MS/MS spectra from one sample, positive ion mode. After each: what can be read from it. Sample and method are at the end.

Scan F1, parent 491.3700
strong (>30%): 69.070 [C5H9+] 81.070 [C6H9+] 95.086 [C7H11+] 93.070 [C7H9+] 139.112 121.101 67.055 [C5H7+] 107.086 [C8H11+] 165.091 [C10H13O2+] 109.101 [C8H13+] 135.117 [C10H15+]
medium (5-30%): 163.148 [C12H19+] 149.096 205.159 [C14H21O+]
-> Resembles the [M+H-H2O]+ spectrum of Panaxatriol (CC1(C)CCCC(C)(C2CCC3(C)C2C(O)CC2C4(C)CCC(O)C(C)(C)C4C(O)CC23C)O1, m/z 459.3833); the precursor differs by +O2. 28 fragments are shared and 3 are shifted. Ion formula C30H51O5+. The scaffold is a hypothesis. Eluted at 318 s.

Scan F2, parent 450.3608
strong (>30%): 450.358 [C27H48NO4+ (precursor)] 81.070 [C6H9+] 69.070 [C5H9+] 85.029 [C4H5O2+] 95.086 [C7H11+]
medium (5-30%): 60.081 [C3H10N+] 109.101 [C8H13+] 123.117 [C9H15+] 137.132 [C10H17+] 83.086 [C6H11+] 107.086 [C8H11+] 67.055 [C5H7+] 121.101 144.102 [C7H14NO2+]
-> The ion is C27H48NO4+. Eluted at 318 s.

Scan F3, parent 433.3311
strong (>30%): 273.221 [C19H29O+] 255.211 [C19H27+] 415.324 [C27H43O3+ loss of H2O]
medium (5-30%): 309.257 145.101 [C11H13+] 147.117 [C11H15+] 95.086 [C7H11+] 355.263 [C24H35O2+ loss of C3H10O2] 81.070 [C6H9+] 161.133 [C12H17+] 107.086 [C8H11+] 121.101 119.086 [C9H11+] 109.101 [C8H13+]
-> The ion is C27H45O4+. Eluted at 319 s.

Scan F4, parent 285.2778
strong (>30%): 95.086 [C7H11+] 81.070 [C6H9+] 97.101 [C7H13+] 83.086 [C6H11+] 69.070 [C5H9+] 109.101 [C8H13+] 243.287 57.070 [C4H9+] 67.055 [C5H7+] 123.117 [C9H15+]
medium (5-30%): 55.055 [C4H7+] 111.117 [C8H15+] 71.086 [C5H11+] 85.101 [C6H13+]
-> The ion is C18H37O2+. Likely class: Fatty Acyls. Eluted at 321 s.

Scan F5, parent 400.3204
strong (>30%): 359.295 [C24H39O2+ loss of C2H3N] 95.086 [C7H11+] 149.133 [C11H17+] 135.117 [C10H15+] 81.070 [C6H9+] 109.101 [C8H13+] 323.273 [C24H35+ loss of C2H7NO2] 121.101 163.148 [C12H19+] 341.284 [C24H37O+ loss of C2H5NO] 107.086 [C8H11+]
medium (5-30%): 195.138 [C12H19O2+] 177.164 [C13H21+] 123.117 [C9H15+]
-> The ion is C26H42NO2+. Likely class: Steroids and steroid derivatives. Eluted at 322 s.

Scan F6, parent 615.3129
strong (>30%): 202.084 315.167 327.168
medium (5-30%): 148.073 [C7H11NNaO+] 311.136 316.171
weak (<5%): 203.087 87.044 [C4H7O2+] 81.070 [C6H9+] 59.050 [C3H7O+] 95.085 [C7H11+] 615.312 [C33H44N4NaO6+ (precursor)] 184.073 328.171
-> C33H44N4NaO6+; most likely C33H44N4O6 as [M+Na]+. No structure assigned. Eluted at 322 s.
Structure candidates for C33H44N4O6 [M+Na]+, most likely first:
  C=CC1=C(C)C(Cc2[nH]c(CC3=C(CCC(=O)O)C(C)C(=CC4NC(=O)C(C)C4CC)N3)c(CCC(=O)O)c2C)NC1=O: 0.14
  something else: 0.86

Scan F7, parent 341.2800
strong (>30%): 323.273 [C24H35+ loss of H2O] 341.284 [C24H37O+ (precursor)]
medium (5-30%): 213.164 [C16H21+] 85.065 [C5H9O+] 95.086 [C7H11+] 135.117 [C10H15+] 81.070 [C6H9+] 109.101 [C8H13+] 227.179 [C17H23+] 159.117 [C12H15+] 121.101 187.148 [C14H19+] 107.086 [C8H11+] 149.133 [C11H17+]
-> The ion is C24H37O+. Eluted at 323 s.
Structure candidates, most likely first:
  CC(CCC=O)C1CCC2C3CCC4CC(O)CCC4(C)C3=CCC12C as [M+H-H2O]+: 0.04
  CC(=O)CCCC1CCC2C3CC=C4CC(O)CCC4(C)C3CCC12C as [M+H-H2O]+: 0.03
  Lithocholic acid, CC(CCC(=O)O)C1CCC2C3CCC4CC(O)CCC4(C)C3CCC12C as [M+H-2H2O]+: 0.03
  something else: 0.90

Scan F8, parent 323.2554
strong (>30%): 95.086 [C7H11+] 81.070 [C6H9+] 109.101 [C8H13+] 99.044 [C5H7O2+] 123.117 [C9H15+] 121.101 135.117 [C10H15+] 107.086 [C8H11+] 69.070 [C5H9+] 111.117 [C8H15+] 149.132 [C11H17+] 97.101 [C7H13+] 83.086 [C6H11+] 137.132 [C10H17+]
-> The ion is C20H35O3+. Eluted at 323 s.

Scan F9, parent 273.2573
strong (>30%): 273.257 [C20H33+ (precursor)] 149.133 [C11H17+] 123.117 [C9H15+] 109.101 [C8H13+] 95.086 [C7H11+] 81.070 [C6H9+] 163.148 [C12H19+]
medium (5-30%): 203.180 [C15H23+ loss of C5H10] 107.086 [C8H11+] 177.164 [C13H21+ loss of C7H12] 121.101 135.117 [C10H15+] 217.195 [C16H25+ loss of C4H8] 69.070 [C5H9+]
-> The ion is C20H33+. Eluted at 323 s.

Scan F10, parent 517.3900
strong (>30%): 81.070 [C6H9+] 95.086 [C7H11+] 69.070 [C5H9+] 147.117 [C11H15+] 67.055 [C5H7+] 121.101 93.070 [C7H9+] 119.086 [C9H11+] 161.133 [C12H17+] 109.101 [C8H13+] 107.086 [C8H11+] 105.070 [C8H9+] 133.101 [C10H13+] 131.085 [C10H11+]
-> Level 3: related to the [M+H-H2O]+ ion of Panaxatriol, CC1(C)CCCC(C)(C2CCC3(C)C2C(O)CC2C4(C)CCC(O)C(C)(C)C4C(O)CC23C)O1, with +C2H2O2 (+58.0055 Da). (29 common, 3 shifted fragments) That gives C32H53O5+. The scaffold is a hypothesis. Eluted at 325 s.

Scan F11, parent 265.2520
strong (>30%): 265.252 [C18H33O+ (precursor)] 95.086 [C7H11+] 247.242 [C18H31+ loss of H2O] 69.070 [C5H9+] 83.086 [C6H11+] 81.070 [C6H9+] 97.101 [C7H13+] 135.117 [C10H15+] 121.101 109.101 [C8H13+]
medium (5-30%): 149.133 [C11H17+] 67.055 [C5H7+] 107.086 [C8H11+] 111.117 [C8H15+]
-> The ion is C18H33O+. Likely class: Fatty Acyls. Eluted at 325 s.

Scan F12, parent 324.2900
strong (>30%): 57.070 [C4H9+] 62.060 [C2H8NO+] 71.086 [C5H11+] 247.242 [C18H31+ loss of C2H7NO2] 83.086 [C6H11+] 69.070 [C5H9+] 95.086 [C7H11+] 81.070 [C6H9+] 97.101 [C7H13+] 265.252 [C18H33O+ loss of C2H5NO] 85.101 [C6H13+] 135.117 [C10H15+] 149.133 [C11H17+] 121.101
-> NAE 18:2, C20H37NO2, [M+H]+; N-acylethanolamine by its class-specific fragments. Eluted at 326 s.

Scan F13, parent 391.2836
strong (>30%): 177.091 [C11H13O2+] 137.060 [C8H9O2+] 191.107 [C12H15O2+]
medium (5-30%): 163.075 [C10H11O2+] 373.274 [C24H37O3+ loss of H2O] 149.023 [C8H5O3+] 161.096 [C11H13O+]
weak (<5%): 355.263 [C24H35O2+ loss of 2 H2O] 81.070 [C6H9+] 95.086 [C7H11+] 178.094 175.112 205.122 138.063
-> The ion is C24H39O4+. Eluted at 326 s.

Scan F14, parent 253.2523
strong (>30%): 71.086 [C5H11+] 57.070 [C4H9+] 81.070 [C6H9+] 141.127 [C9H17O+] 95.086 [C7H11+] 123.117 [C9H15+] 109.101 [C8H13+] 67.055 [C5H7+] 253.252 [C17H33O+ (precursor)]
medium (5-30%): 97.101 [C7H13+] 69.070 [C5H9+] 83.086 [C6H11+] 55.055 [C4H7+] 235.242 [C17H31+ loss of H2O]
-> The ion is C17H33O+. Eluted at 329 s.

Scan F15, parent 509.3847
strong (>30%): 81.070 [C6H9+] 95.086 [C7H11+] 67.055 [C5H7+] 121.101 109.101 [C8H13+] 93.070 [C7H9+] 69.070 [C5H9+] 83.086 [C6H11+] 135.117 [C10H15+] 107.085 [C8H11+] 133.101 [C10H13+] 119.085 [C9H11+] 123.117 [C9H15+] 473.362 [C30H49O4+ loss of 2 H2O]
-> C30H53O6+; most likely C30H52O6 as [M+H]+. No structure assigned. Eluted at 333 s.

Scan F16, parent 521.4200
strong (>30%): 69.070 [C5H9+] 139.112 [C9H15O+] 347.295 [C23H39O2+] 95.086 [C7H11+] 81.070 [C6H9+] 121.101
medium (5-30%): 55.018 [C3H3O+] 93.070 [C7H9+] 109.101 [C8H13+] 67.055 [C5H7+] 279.232 [C18H31O2+] 83.086 [C6H11+] 97.101 [C7H13+] 521.420 [C32H57O5+ (precursor)]
-> C32H57O5+; most likely C32H56O5 as [M+H]+. No structure assigned. Eluted at 334 s.

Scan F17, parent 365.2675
strong (>30%): 263.200 [C17H27O2+]
medium (5-30%): 347.258 [C22H35O3+ loss of H2O] 193.122 [C12H17O2+] 57.070 [C4H9+] 85.065 [C5H9O+] 365.267 [C22H37O4+ (precursor)] 135.117 [C10H15+] 264.204 81.070 [C6H9+] 69.070 [C5H9+] 95.086 [C7H11+]
weak (<5%): 109.065 [C7H9O+] 93.070 [C7H9+] 205.159
-> The ion is C22H37O4+. Eluted at 336 s.

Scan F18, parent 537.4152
strong (>30%): 81.070 [C6H9+] 95.086 [C7H11+] 67.055 [C5H7+] 109.101 [C8H13+] 93.070 [C7H9+] 121.101 69.070 [C5H9+] 123.117 [C9H15+] 107.086 [C8H11+] 501.393 [C32H53O4+ loss of 2 H2O]
medium (5-30%): 83.086 [C6H11+] 133.101 [C10H13+] 119.086 [C9H11+] 135.117 [C10H15+]
-> The ion is C32H57O6+. This ion alone may not settle the call. Eluted at 337 s.

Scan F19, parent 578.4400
strong (>30%): 59.050 [C3H7O+] 81.070 [C6H9+] 95.086 [C7H11+] 117.091 [C6H13O2+]
medium (5-30%): 109.101 [C8H13+] 67.055 [C5H7+] 119.086 [C9H11+] 107.086 [C8H11+] 121.101 93.070 [C7H9+] 99.080 [C6H11O+] 131.086 [C10H11+] 57.034 [C3H5O+] 69.070 [C5H9+]
-> Best ion formula, uncertain: C34H60NO6+. Eluted at 337 s.

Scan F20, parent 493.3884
strong (>30%): 69.070 [C5H9+] 139.112 [C9H15O+] 291.231 81.070 [C6H9+] 95.086 [C7H11+] 109.101 [C8H13+] 147.117 [C11H15+] 55.018 93.070 [C7H9+]
medium (5-30%): 121.101 493.391 [C30H53O5+ (precursor)] 67.055 [C5H7+] 107.086 [C8H11+] 133.101 [C10H13+]
-> Level 3: related to the [M+H]+ ion of Protopanaxatriol, CC(C)=CCCC(C)(O)C1CCC2(C)C1C(O)CC1C3(C)CCC(O)C(C)(C)C3C(O)CC12C, with +O (+15.9949 Da). 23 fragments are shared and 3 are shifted. So [M+H]+ of C30H52O5. The link is tentative. Eluted at 339 s.

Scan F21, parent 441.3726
strong (>30%): 109.101 [C8H13+] 95.086 [C7H11+] 121.101 81.070 [C6H9+] 135.117 [C10H15+] 107.086 [C8H11+] 123.117 [C9H15+] 147.117 [C11H15+] 133.101 [C10H13+] 119.086 [C9H11+] 93.070 [C7H9+] 149.133 [C11H17+] 189.164 [C14H21+] 161.133 [C12H17+]
-> The ion is C30H49O2+. Likely class: Prenol lipids. Eluted at 340 s.
Structure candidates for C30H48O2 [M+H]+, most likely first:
  allobetulone, CC1(C)CCC23CCC4(C)C(CCC5C6(C)CCC(=O)C(C)(C)C6CCC54C)C2C1OC3: 0.08
  Betulinaldehyde, C=C(C)C1CCC2(C=O)CCC3(C)C(CCC4C5(C)CCC(O)C(C)(C)C5CCC43C)C12: 0.04
  CC1(C)CCC23CCC4(C)C(CCC5C6(C)C(=O)CCC(C)(C)C6CCC54C)C2C1OC3: 0.04
  C=C(C=O)C1CCC2(C)CCC3(C)C(CCC4C5(C)CCC(O)C(C)(C)C5CCC43C)C12: 0.03
  something else: 0.81

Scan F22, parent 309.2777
strong (>30%): 95.086 [C7H11+] 81.070 [C6H9+] 245.226 [C18H29+ loss of C2H8O2] 69.070 [C5H9+] 83.086 [C6H11+] 109.101 [C8H13+] 97.101 [C7H13+] 263.237 [C18H31O+ loss of C2H6O] 67.055 [C5H7+] 121.101 133.101 [C10H13+] 123.117 [C9H15+] 161.133 [C12H17+] 135.117 [C10H15+]
-> C20H37O2+; most likely C20H36O2 as [M+H]+. No structure assigned. Likely class: Fatty Acyls. Eluted at 340 s.

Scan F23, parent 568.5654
strong (>30%): 284.294 [C18H38NO+] 550.556 [C36H72NO2+ loss of H2O] 266.284 [C18H36N+] 95.086 [C7H11+]
medium (5-30%): 60.045 81.070 109.101 [C8H13+] 67.055 83.086 97.101 [C7H13+] 69.070 302.305 [C18H40NO2+] 71.086 123.117 [C9H15+]
-> [M+H]+ of C36H73NO3. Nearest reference: Cer 36:0;O2; the fit is partial. Only the total of carbons and double bonds is known. Eluted at 341 s.

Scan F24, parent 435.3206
strong (>30%): 185.092 [C8H13N2O3+] 393.311 [C23H41N2O3+ loss of C2H2O] 435.321 [C25H43N2O4+ (precursor)]
medium (5-30%): 139.087 [C7H11N2O+] 69.070 [C5H9+] 56.050 [C3H6N+] 83.086 [C6H11+] 227.103 [C10H15N2O4+] 97.101 [C7H13+] 55.055 [C4H7+] 209.092 [C10H13N2O3+] 394.315 102.055 [C4H8NO2+]
weak (<5%): 81.070 [C6H9+]
-> Best ion formula, uncertain: C25H43N2O4+. Eluted at 341 s.

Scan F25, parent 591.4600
strong (>30%): 95.086 [C7H11+] 81.070 [C6H9+] 67.055 [C5H7+] 109.101 [C8H13+] 93.070 [C7H9+] 121.101 107.086 [C8H11+] 83.086 [C6H11+] 69.070 [C5H9+] 119.086 [C9H11+] 135.117 [C10H15+] 97.101 [C7H13+] 277.216 [C18H29O2+] 301.154
-> The ion is C36H63O6+. Eluted at 342 s.

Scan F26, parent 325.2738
strong (>30%): 279.231 [C18H31O2+ loss of C2H6O] 95.086 [C7H11+] 81.070 [C6H9+] 109.101 [C8H13+] 67.055 [C5H7+] 69.070 [C5H9+] 87.044 121.101 135.117 [C10H15+] 139.112 [C9H15O+] 93.070 [C7H9+] 123.117 [C9H15+] 107.086 [C8H11+]
medium (5-30%): 261.221 [C18H29O+ loss of C2H8O2]
-> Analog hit: 8-hydroxy-8-(3-octyloxiran-2-yl)octanoic acid | CCCCCCCCC1OC1C(O)CCCCCCC(=O)O | [M+H-H2O]+ | delta +28.0313 | +C2H4. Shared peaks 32, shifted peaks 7. That gives C20H37O3+. Suggests C2H4 more (chain two carbons longer, or two methyls). The link is tentative. Eluted at 342 s.

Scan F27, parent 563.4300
strong (>30%): 81.070 [C6H9+] 95.086 [C7H11+] 87.044 [C4H7O2+] 109.101 [C8H13+] 59.050 [C3H7O+] 93.070 [C7H9+] 121.101 67.055 [C5H7+] 107.086 [C8H11+] 69.070 [C5H9+] 99.080 [C6H11O+] 215.128 [C11H19O4+] 133.101 [C10H13+] 119.086 [C9H11+]
-> The ion is C34H59O6+. Eluted at 343 s.

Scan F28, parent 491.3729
strong (>30%): 81.070 [C6H9+] 95.086 [C7H11+] 473.362 [C30H49O4+ loss of H2O] 67.055 [C5H7+] 363.172 101.060 [C5H9O2+] 121.101 109.101 [C8H13+] 93.070 [C7H9+] 69.070 [C5H9+] 111.044 [C6H7O2+] 251.201 [C16H27O2+] 123.117 [C9H15+] 135.117 [C10H15+]
-> The ion is C30H51O5+. Eluted at 344 s.

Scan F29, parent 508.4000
strong (>30%): 81.070 [C6H9+] 95.086 [C7H11+] 121.101 109.101 [C8H13+] 93.070 [C7H9+] 473.362 [C30H49O4+ loss of H2O + NH3] 101.060 [C5H9O2+] 67.055 [C5H7+] 135.117 [C10H15+] 69.070 [C5H9+] 107.086 [C8H11+] 119.086 [C9H11+] 133.101 [C10H13+] 111.044 [C6H7O2+]
-> C30H54NO5+; most likely C30H50O5 as [M+NH4]+. No structure assigned. Eluted at 345 s.

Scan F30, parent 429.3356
strong (>30%): 167.070 [C9H11O3+] 69.070 [C5H9+]
medium (5-30%): 83.086 [C6H11+] 151.075 [C9H11O2+] 97.101 [C7H13+] 207.102 [C12H15O3+] 81.070 [C6H9+] 57.070 [C4H9+] 95.086 [C7H11+] 165.091 [C10H13O2+] 193.086 [C11H13O3+] 111.117 [C8H15+] 109.101 [C8H13+] 55.055 [C4H7+]
-> The ion is C28H45O3+. Eluted at 346 s.

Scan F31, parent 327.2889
strong (>30%): 71.086 [C5H11+] 81.070 [C6H9+] 141.127 [C9H17O+] 57.070 [C4H9+] 97.101 [C7H13+] 83.086 [C6H11+] 95.086 [C7H11+] 299.258 [C18H35O3+ loss of C2H4] 69.070 [C5H9+] 109.101 [C8H13+] 123.117 [C9H15+] 245.226 [C18H29+ loss of C2H10O3] 111.117 [C8H15+] 263.237 [C18H31O+ loss of C2H8O2]
-> C20H39O3+; most likely C20H38O3 as [M+H]+. No structure assigned. Eluted at 347 s.
Structure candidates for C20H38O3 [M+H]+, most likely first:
  ethyl 10-oxooctadecanoate, CCCCCCCCC(=O)CCCCCCCCC(=O)OCC: 0.24
  something else: 0.76

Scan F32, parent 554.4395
strong (>30%): 81.070 [C6H9+] 95.086 [C7H11+] 135.117 [C10H15+] 121.101 89.060 73.029 [C3H5O2+] 93.070 [C7H9+] 67.055 [C5H7+] 69.070 [C5H9+] 109.101 [C8H13+] 71.086 [C5H11+] 519.404 [C32H55O5+ loss of H2O + NH3] 107.085 [C8H11+] 133.101 [C10H13+]
-> C32H60NO6+; most likely C32H56O6 as [M+NH4]+. No structure assigned. Eluted at 348 s.

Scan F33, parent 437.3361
strong (>30%): 395.327 [C23H43N2O3+ loss of C2H2O] 185.092 [C8H13N2O3+] 437.337 [C25H45N2O4+ (precursor)]
medium (5-30%): 139.087 [C7H11N2O+] 56.050 [C3H6N+] 396.330 102.055 [C4H8NO2+] 57.070 [C4H9+]
weak (<5%): 84.045 [C4H6NO+] 209.092 [C10H13N2O3+] 419.326 [C25H43N2O3+ loss of H2O] 71.086 [C5H11+] 130.050 [C5H8NO3+] 74.060 [C3H8NO+]
-> Formula only (level 4): C25H44N2O4, [M+H]+. Eluted at 351 s.

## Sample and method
Organism: Homo sapiens
Acquired on: Q Exactive
Material: feces
Method: C18 positive ESI, Q Exactive
Clinical group: healthy
Extract: ethanol-water (9:1)
Study: Amerindians UrbanizationGradient
